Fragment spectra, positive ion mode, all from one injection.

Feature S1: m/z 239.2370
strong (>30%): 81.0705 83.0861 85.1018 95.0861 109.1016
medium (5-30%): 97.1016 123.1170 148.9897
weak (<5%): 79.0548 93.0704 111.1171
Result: Ion formula C16H31O+; adduct and structure open. Class: Fatty Acyls. (p = 1.00). It comes off at 0.0 min.
Annotated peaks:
- 123.1170: C9H15+
- 109.1016: C8H13+
- 97.1016: C7H13+
- 95.0861: C7H11+
- 85.1018: C6H13+
- 83.0861: C6H11+
- 81.0705: C6H9+

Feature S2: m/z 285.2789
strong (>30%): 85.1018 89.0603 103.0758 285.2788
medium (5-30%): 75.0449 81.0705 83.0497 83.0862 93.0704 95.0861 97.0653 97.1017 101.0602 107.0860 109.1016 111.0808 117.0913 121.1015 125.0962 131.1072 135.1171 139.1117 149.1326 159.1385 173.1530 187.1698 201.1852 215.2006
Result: Ion formula C18H37O2+; adduct and structure open. Class: Fatty Acyls. (p = 1.00). It comes off at 0.0 min.
Annotated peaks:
- 285.2788: precursor
- 215.2006: C13H27O2+
- 201.1852: C12H25O2+
- 187.1698: C11H23O2+
- 159.1385: C9H19O2+
- 149.1326: C11H17+
- 139.1117: C9H15O+
- 135.1171: C10H15+
- 131.1072: C7H15O2+
- 125.0962: C8H13O+
- 121.1015: C9H13+
- 117.0913: C6H13O2+
- 111.0808: C7H11O+
- 109.1016: C8H13+
- 107.0860: C8H11+
- 103.0758: C5H11O2+
- 101.0602: C5H9O2+
- 97.1017: C7H13+
- 97.0653: C6H9O+
- 95.0861: C7H11+
- 93.0704: C7H9+
- 85.1018: C6H13+
- 83.0862: C6H11+
- 83.0497: C5H7O+
- 81.0705: C6H9+
- 75.0449: C3H7O2+

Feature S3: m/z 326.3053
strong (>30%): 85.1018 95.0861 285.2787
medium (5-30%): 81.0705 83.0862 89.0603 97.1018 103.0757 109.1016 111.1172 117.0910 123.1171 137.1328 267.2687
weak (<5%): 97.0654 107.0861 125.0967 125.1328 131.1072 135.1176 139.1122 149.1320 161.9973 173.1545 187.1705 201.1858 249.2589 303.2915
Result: Ion formula C20H40NO2+; adduct and structure open. (p = 0.96). It comes off at 0.1 min.
Annotated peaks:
- 285.2787: C18H37O2+
- 267.2687: C18H35O+
- 137.1328: C10H17+
- 135.1176: C10H15+
- 123.1171: C9H15+
- 117.0910: C6H13O2+
- 111.1172: C8H15+
- 109.1016: C8H13+
- 103.0757: C5H11O2+
- 97.1018: C7H13+
- 95.0861: C7H11+
- 85.1018: C6H13+
- 83.0862: C6H11+
- 81.0705: C6H9+

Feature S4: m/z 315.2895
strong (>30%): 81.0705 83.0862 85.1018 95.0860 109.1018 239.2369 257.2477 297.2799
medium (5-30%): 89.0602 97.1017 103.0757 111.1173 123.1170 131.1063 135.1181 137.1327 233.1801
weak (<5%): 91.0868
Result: Likely formula C19H38O3 ([M+H]+, ion C19H39O3+). (p = 0.98). It comes off at 0.1 min.
Annotated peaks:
- 297.2799: C19H37O2+
- 257.2477: C16H33O2+
- 239.2369: C16H31O+
- 137.1327: C10H17+
- 135.1181: C10H15+
- 131.1063: C7H15O2+
- 123.1170: C9H15+
- 111.1173: C8H15+
- 109.1018: C8H13+
- 103.0757: C5H11O2+
- 97.1017: C7H13+
- 95.0860: C7H11+
- 85.1018: C6H13+
- 83.0862: C6H11+
- 81.0705: C6H9+

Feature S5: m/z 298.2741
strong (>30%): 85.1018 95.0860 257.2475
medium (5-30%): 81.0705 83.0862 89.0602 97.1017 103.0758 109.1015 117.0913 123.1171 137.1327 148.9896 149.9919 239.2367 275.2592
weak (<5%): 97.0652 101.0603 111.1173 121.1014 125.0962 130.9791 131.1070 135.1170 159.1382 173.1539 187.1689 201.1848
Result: Ion formula C18H36NO2+; adduct and structure open. (p = 0.97). It comes off at 0.1 min.
Annotated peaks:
- 257.2475: C16H33O2+
- 239.2367: C16H31O+
- 137.1327: C10H17+
- 131.1070: C7H15O2+
- 123.1171: C9H15+
- 121.1014: C9H13+
- 117.0913: C6H13O2+
- 109.1015: C8H13+
- 103.0758: C5H11O2+
- 97.1017: C7H13+
- 95.0860: C7H11+
- 85.1018: C6H13+
- 83.0862: C6H11+
- 81.0705: C6H9+

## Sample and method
Mass spectrometer: Q-Exactive
Sample metadata: run type: blank
Study: Non-targted MS/MS Natural Product Screening of Pseudomonas strains
